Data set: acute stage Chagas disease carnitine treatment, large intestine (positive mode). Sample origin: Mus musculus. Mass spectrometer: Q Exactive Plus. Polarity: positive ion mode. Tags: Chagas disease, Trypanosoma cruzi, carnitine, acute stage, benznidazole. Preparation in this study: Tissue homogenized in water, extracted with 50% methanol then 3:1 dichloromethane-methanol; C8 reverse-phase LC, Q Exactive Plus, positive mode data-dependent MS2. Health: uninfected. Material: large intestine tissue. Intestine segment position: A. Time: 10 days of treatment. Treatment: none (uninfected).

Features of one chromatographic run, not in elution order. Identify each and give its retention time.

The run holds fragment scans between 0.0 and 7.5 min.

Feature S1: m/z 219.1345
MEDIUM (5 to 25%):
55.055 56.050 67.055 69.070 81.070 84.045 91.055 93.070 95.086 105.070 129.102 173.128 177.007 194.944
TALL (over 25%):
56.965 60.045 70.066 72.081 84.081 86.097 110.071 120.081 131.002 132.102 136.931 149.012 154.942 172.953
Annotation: The ion is C9H19N2O4+. Likely class: Carboxylic acids and derivatives. RT = 1.71 min.
Fragment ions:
- 173.128 C8H17N2O2+ loss of CH2O2
- 132.102 C6H14NO2+ loss of C3H5NO2
- 129.102 C6H13N2O+ loss of C3H6O3
- 120.081 C8H10N+ loss of CH9NO4
- 105.070 C8H9+
- 95.086 C7H11+
- 93.070 C7H9+
- 91.055 C7H7+
- 86.097 C5H12N+
- 84.081 C5H10N+
- 84.045 C4H6NO+
- 81.070 C6H9+
- 72.081 C4H10N+
- 70.066 C4H8N+
- 69.070 C5H9+
- 67.055 C5H7+
- 60.045 C2H6NO+
- 56.050 C3H6N+
- 55.055 C4H7+

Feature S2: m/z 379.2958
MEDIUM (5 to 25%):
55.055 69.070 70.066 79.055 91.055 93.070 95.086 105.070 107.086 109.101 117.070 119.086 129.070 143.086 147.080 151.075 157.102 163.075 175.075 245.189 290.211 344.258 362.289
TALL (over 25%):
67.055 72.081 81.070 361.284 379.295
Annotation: Likely formula C22H38N2O3 ([M+H]+, ion C22H39N2O3+). RT = 2.62 min.
Fragment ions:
- 379.295 precursor
- 361.284 C22H37N2O2+ loss of H2O
- 344.258 C22H34NO2+ loss of H2O + NH3
- 290.211 C18H28NO2+ loss of C4H11NO
- 175.075 C11H11O2+
- 163.075 C10H11O2+
- 157.102 C12H13+
- 151.075 C9H11O2+
- 147.080 C10H11O+
- 143.086 C11H11+
- 129.070 C10H9+
- 119.086 C9H11+
- 117.070 C9H9+
- 109.101 C8H13+
- 107.086 C8H11+
- 105.070 C8H9+
- 95.086 C7H11+
- 93.070 C7H9+
- 91.055 C7H7+
- 81.070 C6H9+
- 79.055 C6H7+
- 72.081 C4H10N+
- 70.066 C4H8N+
- 69.070 C5H9+
- 67.055 C5H7+
- 55.055 C4H7+

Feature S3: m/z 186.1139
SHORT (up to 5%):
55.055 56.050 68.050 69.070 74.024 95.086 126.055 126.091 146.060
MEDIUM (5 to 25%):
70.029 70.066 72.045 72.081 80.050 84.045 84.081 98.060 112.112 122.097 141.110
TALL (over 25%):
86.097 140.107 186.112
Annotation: The ion is C9H16NO3+. Likely class: Carboxylic acids and derivatives. RT = 2.33 min.
Fragment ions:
- 186.112 precursor
- 140.107 C8H14NO+ loss of CH2O2
- 126.055 C6H8NO2+ loss of C3H8O
- 122.097 C8H12N+ loss of CH2O2 + H2O
- 112.112 C7H14N+ loss of C2H2O3
- 98.060 C5H8NO+ loss of C4H8O2
- 86.097 C5H12N+
- 84.081 C5H10N+
- 84.045 C4H6NO+
- 80.050 C5H6N+
- 72.081 C4H10N+
- 72.045 C3H6NO+
- 70.066 C4H8N+
- 70.029 C3H4NO+
- 69.070 C5H9+
- 68.050 C4H6N+

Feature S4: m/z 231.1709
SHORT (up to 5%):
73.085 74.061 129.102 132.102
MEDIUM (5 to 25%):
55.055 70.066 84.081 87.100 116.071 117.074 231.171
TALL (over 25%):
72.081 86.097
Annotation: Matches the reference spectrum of ValylIsoleucine. Formula C11H22N2O3, ion [M+H]+, structure CCC(C)C(NC(=O)C(N)C(C)C)C(=O)O. No standard was run, so an isomer is possible. Belongs to Organic acids and derivatives / Carboxylic acids and derivatives. RT = 1.88 min.
Fragment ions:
- 231.171 precursor
- 132.102 C6H14NO2+ loss of C5H9NO
- 129.102 C6H13N2O+
- 116.071 C5H10NO2+
- 86.097 C5H12N+
- 84.081 C5H10N+
- 74.061 C3H8NO+
- 72.081 C4H10N+
- 70.066 C4H8N+
- 55.055 C4H7+

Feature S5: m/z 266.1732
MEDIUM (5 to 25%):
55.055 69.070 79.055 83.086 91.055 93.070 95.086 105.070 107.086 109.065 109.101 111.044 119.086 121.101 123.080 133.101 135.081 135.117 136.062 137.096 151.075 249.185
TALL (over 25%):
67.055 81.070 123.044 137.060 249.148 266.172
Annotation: The ion is C13H25NNaO3+. This ion alone may not settle the call. RT = 2.61 min.
Fragment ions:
- 266.172 precursor
- 137.096 C9H13O+
- 137.060 C8H9O2+
- 135.117 C10H15+
- 135.081 C9H11O+
- 133.101 C10H13+
- 123.080 C8H11O+
- 123.044 C7H7O2+
- 121.101 C9H13+
- 119.086 C9H11+
- 111.044 C6H7O2+
- 109.101 C8H13+
- 109.065 C7H9O+
- 107.086 C8H11+
- 105.070 C8H9+
- 95.086 C7H11+
- 93.070 C7H9+
- 91.055 C7H7+
- 83.086 C6H11+
- 81.070 C6H9+
- 79.055 C6H7+
- 69.070 C5H9+
- 67.055 C5H7+
- 55.055 C4H7+

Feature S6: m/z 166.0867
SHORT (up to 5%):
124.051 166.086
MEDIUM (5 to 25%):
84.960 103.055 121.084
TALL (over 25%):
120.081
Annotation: Phenylalanine, C9H11NO2, [M+H]+, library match (level 2). SMILES NC(Cc1ccccc1)C(=O)O. (Organic acids and derivatives / Carboxylic acids and derivatives). RT = 2.70 min.
Fragment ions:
- 166.086 precursor
- 120.081 C8H10N+ loss of CH2O2
- 103.055 C8H7+ loss of CH5NO2

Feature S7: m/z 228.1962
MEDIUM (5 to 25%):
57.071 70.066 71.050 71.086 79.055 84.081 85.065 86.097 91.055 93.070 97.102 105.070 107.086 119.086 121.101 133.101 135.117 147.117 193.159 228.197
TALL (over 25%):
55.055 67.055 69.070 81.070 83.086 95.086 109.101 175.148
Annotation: The ion is C13H26NO2+. RT = 2.71 min.
Fragment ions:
- 228.197 precursor
- 193.159 C13H21O+ loss of H2O + NH3
- 175.148 C13H19+ loss of 2 H2O + NH3
- 147.117 C11H15+ loss of C2H11NO2
- 135.117 C10H15+ loss of C3H11NO2
- 133.101 C10H13+ loss of C3H13NO2
- 121.101 C9H13+
- 119.086 C9H11+
- 109.101 C8H13+
- 107.086 C8H11+
- 105.070 C8H9+
- 97.102 C7H13+
- 95.086 C7H11+
- 93.070 C7H9+
- 91.055 C7H7+
- 86.097 C5H12N+
- 85.065 C5H9O+
- 84.081 C5H10N+
- 83.086 C6H11+
- 81.070 C6H9+
- 79.055 C6H7+
- 71.086 C5H11+
- 71.050 C4H7O+
- 70.066 C4H8N+
- 69.070 C5H9+
- 67.055 C5H7+
- 57.071 C4H9+
- 55.055 C4H7+

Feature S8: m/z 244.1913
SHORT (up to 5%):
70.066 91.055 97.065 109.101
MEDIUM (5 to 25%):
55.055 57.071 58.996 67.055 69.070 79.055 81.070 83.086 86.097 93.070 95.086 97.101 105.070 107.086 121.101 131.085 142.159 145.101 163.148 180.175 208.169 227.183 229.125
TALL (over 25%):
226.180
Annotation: Likely formula C13H25NO3 ([M+H]+, ion C13H26NO3+). Likely class: Fatty Acyls. RT = 2.61 min.
Fragment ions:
- 226.180 C13H24NO2+ loss of H2O
- 208.169 C13H22NO+ loss of 2 H2O
- 180.175 C12H22N+ loss of CH2O2 + H2O
- 163.148 C12H19+ loss of CH7NO3
- 145.101 C11H13+ loss of C2H13NO3
- 142.159 C9H20N+
- 131.085 C10H11+
- 121.101 C9H13+
- 109.101 C8H13+
- 107.086 C8H11+
- 105.070 C8H9+
- 97.101 C7H13+
- 97.065 C6H9O+
- 95.086 C7H11+
- 93.070 C7H9+
- 91.055 C7H7+
- 86.097 C5H12N+
- 83.086 C6H11+
- 81.070 C6H9+
- 79.055 C6H7+
- 70.066 C4H8N+
- 69.070 C5H9+
- 67.055 C5H7+
- 57.071 C4H9+
- 55.055 C4H7+
Candidates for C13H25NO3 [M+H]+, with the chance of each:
- 0.21 13-amino-13-oxotridecanoic acid, NC(=O)CCCCCCCCCCCC(=O)O (in silico)
- 0.79 not listed

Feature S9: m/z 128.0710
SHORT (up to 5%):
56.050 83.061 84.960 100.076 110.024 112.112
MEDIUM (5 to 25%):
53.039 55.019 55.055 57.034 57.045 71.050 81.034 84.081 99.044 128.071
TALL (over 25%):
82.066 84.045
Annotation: The ion is C6H10NO2+. RT = 1.70 min.
Fragment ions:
- 128.071 precursor
- 99.044 C5H7O2+ loss of CH3N
- 84.081 C5H10N+ loss of CO2
- 84.045 C4H6NO+ loss of C2H4O
- 82.066 C5H8N+ loss of CH2O2
- 81.034 C5H5O+ loss of CH5NO
- 71.050 C4H7O+ loss of C2H3NO
- 57.034 C3H5O+ loss of C3H5NO
- 56.050 C3H6N+ loss of C3H4O2
- 55.055 C4H7+ loss of C2H3NO2
- 55.019 C3H3O+ loss of C3H7NO
- 53.039 C4H5+ loss of C2H5NO2

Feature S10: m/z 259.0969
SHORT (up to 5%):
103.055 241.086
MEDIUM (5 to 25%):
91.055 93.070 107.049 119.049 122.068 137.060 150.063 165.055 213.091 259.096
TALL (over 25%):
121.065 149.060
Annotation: Best structure, with high confidence: O-Desmethylangolensin, CC(C(=O)c1ccc(O)cc1O)c1ccc(O)cc1 (C15H14O4, [M+H]+). Likely class: Stilbenes. RT = 2.64 min.
Fragment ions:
- 259.096 precursor
- 241.086 C15H13O3+ loss of H2O
- 213.091 C14H13O2+ loss of CH2O2
- 165.055 C9H9O3+ from *C(C)C(=O)c1ccc(O)cc1O
- 149.060 C9H9O2+ from *C(=O)C(C)c1ccc(O)cc1
- 137.060 C8H9O2+
- 121.065 C8H9O+ from *C(C)c1ccc(O)cc1
- 119.049 C8H7O+
- 107.049 C7H7O+
- 103.055 C8H7+
- 93.070 C7H9+
- 91.055 C7H7+ benzyl/tropylium
Candidates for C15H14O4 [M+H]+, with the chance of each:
- 0.96 O-Desmethylangolensin, CC(C(=O)c1ccc(O)cc1O)c1ccc(O)cc1
- 0.04 not listed

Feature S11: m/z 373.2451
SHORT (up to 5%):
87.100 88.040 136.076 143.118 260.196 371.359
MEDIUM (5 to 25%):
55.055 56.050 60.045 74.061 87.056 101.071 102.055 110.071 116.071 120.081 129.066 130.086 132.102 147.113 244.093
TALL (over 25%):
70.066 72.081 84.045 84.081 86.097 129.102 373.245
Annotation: Likely formula C17H32N4O5 ([M+H]+, ion C17H33N4O5+). Likely class: Polypeptides. RT = 1.67 min.
Fragment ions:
- 373.245 precursor
- 260.196 C12H26N3O3+
- 244.093 C9H14N3O5+
- 147.113 C6H15N2O2+
- 143.118 C7H15N2O+
- 136.076 C8H10NO+
- 132.102 C6H14NO2+
- 130.086 C6H12NO2+
- 129.102 C6H13N2O+
- 129.066 C5H9N2O2+
- 120.081 C8H10N+
- 116.071 C5H10NO2+
- 110.071 C5H8N3+
- 102.055 C4H8NO2+
- 101.071 C4H9N2O+
- 88.040 C3H6NO2+
- 87.056 C3H7N2O+
- 86.097 C5H12N+
- 84.081 C5H10N+
- 84.045 C4H6NO+
- 74.061 C3H8NO+
- 72.081 C4H10N+
- 70.066 C4H8N+
- 60.045 C2H6NO+
- 56.050 C3H6N+
- 55.055 C4H7+

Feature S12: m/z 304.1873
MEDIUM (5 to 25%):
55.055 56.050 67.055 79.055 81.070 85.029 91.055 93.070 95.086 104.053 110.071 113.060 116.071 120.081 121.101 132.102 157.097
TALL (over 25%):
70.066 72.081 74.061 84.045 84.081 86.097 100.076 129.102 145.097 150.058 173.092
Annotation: Likely formula C13H25N3O5 ([M+H]+, ion C13H26N3O5+). RT = 1.82 min.
Fragment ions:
- 173.092 C7H13N2O3+
- 157.097 C7H13N2O2+
- 145.097 C6H13N2O2+
- 132.102 C6H14NO2+
- 129.102 C6H13N2O+
- 121.101 C9H13+
- 120.081 C8H10N+
- 116.071 C5H10NO2+
- 113.060 C6H9O2+
- 110.071 C5H8N3+
- 100.076 C5H10NO+
- 95.086 C7H11+
- 93.070 C7H9+
- 91.055 C7H7+
- 86.097 C5H12N+
- 85.029 C4H5O2+
- 84.081 C5H10N+
- 84.045 C4H6NO+
- 81.070 C6H9+
- 79.055 C6H7+
- 74.061 C3H8NO+
- 72.081 C4H10N+
- 70.066 C4H8N+
- 67.055 C5H7+
- 56.050 C3H6N+
- 55.055 C4H7+

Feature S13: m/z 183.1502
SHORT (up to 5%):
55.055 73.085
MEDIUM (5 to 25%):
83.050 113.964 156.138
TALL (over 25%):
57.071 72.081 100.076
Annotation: The ion is C10H19N2O+. RT = 2.53 min.
Fragment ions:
- 156.138 C9H18NO+ loss of HCN
- 100.076 C5H10NO+ loss of C5H9N
- 83.050 C5H7O+
- 72.081 C4H10N+
- 57.071 C4H9+
- 55.055 C4H7+

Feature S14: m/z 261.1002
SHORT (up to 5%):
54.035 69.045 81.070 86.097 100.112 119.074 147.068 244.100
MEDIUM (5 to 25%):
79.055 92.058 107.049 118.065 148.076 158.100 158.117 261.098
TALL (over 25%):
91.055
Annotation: Best structure, with high confidence: Benznidazole, O=C(Cn1ccnc1[N+](=O)[O-])NCc1ccccc1 (C12H12N4O3, [M+H]+). Likely class: Allyl-type 1,3-dipolar organic compounds. RT = 2.45 min.
Fragment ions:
- 261.098 precursor
- 148.076 C9H10NO+ from *CC(=O)NCc1ccccc1
- 118.065 C8H8N+
- 107.049 C7H7O+
- 91.055 C7H7+ benzyl/tropylium
- 79.055 C6H7+ from *c1ccccc1
- 54.035 C3H4N+
Candidates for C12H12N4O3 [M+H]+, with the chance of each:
- 0.96 Benznidazole, O=C(Cn1ccnc1[N+](=O)[O-])NCc1ccccc1
- 0.04 not listed

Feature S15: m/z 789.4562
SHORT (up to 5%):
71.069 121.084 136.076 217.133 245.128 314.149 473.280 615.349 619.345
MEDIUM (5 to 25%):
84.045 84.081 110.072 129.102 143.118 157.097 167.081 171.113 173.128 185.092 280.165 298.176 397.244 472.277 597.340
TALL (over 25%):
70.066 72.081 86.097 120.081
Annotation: Likely formula C38H60N8O10 ([M+H]+, ion C38H61N8O10+). Likely class: Polypeptides. RT = 2.40 min.
Fragment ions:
- 472.277 C21H38N5O7+
- 185.092 C8H13N2O3+
- 173.128 C8H17N2O2+
- 171.113 C8H15N2O2+
- 167.081 C8H11N2O2+
- 157.097 C7H13N2O2+
- 143.118 C7H15N2O+
- 136.076 C8H10NO+
- 129.102 C6H13N2O+
- 120.081 C8H10N+
- 110.072 C5H8N3+
- 86.097 C5H12N+
- 84.081 C5H10N+
- 84.045 C4H6NO+
- 72.081 C4H10N+
- 70.066 C4H8N+

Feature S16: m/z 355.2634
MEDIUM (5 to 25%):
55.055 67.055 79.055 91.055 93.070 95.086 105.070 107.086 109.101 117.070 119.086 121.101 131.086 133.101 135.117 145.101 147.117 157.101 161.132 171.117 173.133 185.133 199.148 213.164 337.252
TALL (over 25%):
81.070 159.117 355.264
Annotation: The ion is C24H35O2+. Likely class: Steroids and steroid derivatives. Possibly formed in the source. RT = 2.61 min.
Fragment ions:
- 355.264 precursor
- 337.252 C24H33O+ loss of H2O
- 213.164 C16H21+
- 199.148 C15H19+
- 185.133 C14H17+
- 173.133 C13H17+
- 171.117 C13H15+
- 161.132 C12H17+
- 159.117 C12H15+
- 157.101 C12H13+
- 147.117 C11H15+
- 145.101 C11H13+
- 135.117 C10H15+
- 133.101 C10H13+
- 131.086 C10H11+
- 121.101 C9H13+
- 119.086 C9H11+
- 117.070 C9H9+
- 109.101 C8H13+
- 107.086 C8H11+
- 105.070 C8H9+
- 95.086 C7H11+
- 93.070 C7H9+
- 91.055 C7H7+
- 81.070 C6H9+
- 79.055 C6H7+
- 67.055 C5H7+
- 55.055 C4H7+

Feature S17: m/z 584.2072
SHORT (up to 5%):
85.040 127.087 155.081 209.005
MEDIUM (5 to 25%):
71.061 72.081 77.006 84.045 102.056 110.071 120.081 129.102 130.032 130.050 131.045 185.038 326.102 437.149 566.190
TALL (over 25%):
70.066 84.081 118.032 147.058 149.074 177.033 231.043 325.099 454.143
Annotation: Likely formula C21H37N5O10S2 ([M+H]+, ion C21H38N5O10S2+). RT = 1.77 min.
Fragment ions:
- 454.143 C15H28N5O7S2+
- 155.081 C7H11N2O2+
- 149.074 C5H13N2OS+
- 147.058 C5H11N2OS+
- 131.045 C4H7N2O3+
- 130.050 C5H8NO3+
- 130.032 C5H8NOS+
- 129.102 C6H13N2O+
- 127.087 C6H11N2O+
- 120.081 C8H10N+
- 118.032 C4H8NOS+
- 110.071 C5H8N3+
- 102.056 C4H8NO2+
- 85.040 C3H5N2O+
- 84.081 C5H10N+
- 84.045 C4H6NO+
- 77.006 C2H5OS+
- 72.081 C4H10N+
- 71.061 C3H7N2+
- 70.066 C4H8N+
Candidates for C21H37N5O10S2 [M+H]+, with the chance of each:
- 0.23 CC(C)(CO)C(O)C(=O)NCCC(=O)NCCSSCC(NC(=O)CCC(N)C(=O)O)C(=O)NCC(=O)O (in silico)
- 0.77 not listed

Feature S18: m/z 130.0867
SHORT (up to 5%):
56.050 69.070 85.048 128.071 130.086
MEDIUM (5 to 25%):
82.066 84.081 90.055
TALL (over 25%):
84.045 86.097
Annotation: The ion is C6H12NO2+. RT = 1.86 min.
Fragment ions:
- 130.086 precursor
- 90.055 C3H8NO2+ loss of C3H4
- 86.097 C5H12N+ loss of CO2
- 84.081 C5H10N+ loss of CH2O2
- 84.045 C4H6NO+ loss of C2H6O
- 82.066 C5H8N+ loss of CH4O2
- 69.070 C5H9+ loss of CH3NO2
- 56.050 C3H6N+ loss of C3H6O2

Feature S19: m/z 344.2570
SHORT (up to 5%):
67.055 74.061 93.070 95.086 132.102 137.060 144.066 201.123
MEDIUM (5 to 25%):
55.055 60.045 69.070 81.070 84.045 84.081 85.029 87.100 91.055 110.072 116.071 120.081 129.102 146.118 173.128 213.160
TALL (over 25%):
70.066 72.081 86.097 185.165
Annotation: Likely formula C17H33N3O4 ([M+H]+, ion C17H34N3O4+). RT = 2.37 min.
Fragment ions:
- 213.160 C11H21N2O2+
- 201.123 C9H17N2O3+
- 185.165 C10H21N2O+
- 173.128 C8H17N2O2+
- 146.118 C7H16NO2+
- 132.102 C6H14NO2+
- 129.102 C6H13N2O+
- 120.081 C8H10N+
- 116.071 C5H10NO2+
- 110.072 C5H8N3+
- 95.086 C7H11+
- 91.055 C7H7+
- 86.097 C5H12N+
- 85.029 C4H5O2+
- 84.081 C5H10N+
- 84.045 C4H6NO+
- 81.070 C6H9+
- 74.061 C3H8NO+
- 72.081 C4H10N+
- 70.066 C4H8N+
- 69.070 C5H9+
- 60.045 C2H6NO+
- 55.055 C4H7+

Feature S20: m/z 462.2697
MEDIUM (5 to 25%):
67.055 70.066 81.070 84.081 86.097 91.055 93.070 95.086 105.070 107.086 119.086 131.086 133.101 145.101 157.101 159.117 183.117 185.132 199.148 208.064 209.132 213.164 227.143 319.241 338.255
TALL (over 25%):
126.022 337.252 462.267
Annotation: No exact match. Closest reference: Taurocholic acid, CC(CCC(O)=NCCS(=O)(=O)O)C1CCC2C3C(O)CC4CC(O)CCC4(C)C3CC(O)C12C ([M+H-2H2O]+ 480.2778), shifted by -18.0106 (-H2O). That gives C26H40NO4S+. The link is tentative. RT = 2.57 min.
Fragment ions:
- 462.267 precursor
- 337.252 C24H33O+
- 319.241 C24H31+
- 213.164 C16H21+
- 209.132 C16H17+
- 208.064 C7H14NO4S+
- 199.148 C15H19+
- 185.132 C14H17+
- 183.117 C14H15+
- 159.117 C12H15+
- 157.101 C12H13+
- 145.101 C11H13+
- 133.101 C10H13+
- 131.086 C10H11+
- 126.022 C2H8NO3S+
- 119.086 C9H11+
- 107.086 C8H11+
- 105.070 C8H9+
- 95.086 C7H11+
- 93.070 C7H9+
- 91.055 C7H7+
- 81.070 C6H9+
- 67.055 C5H7+
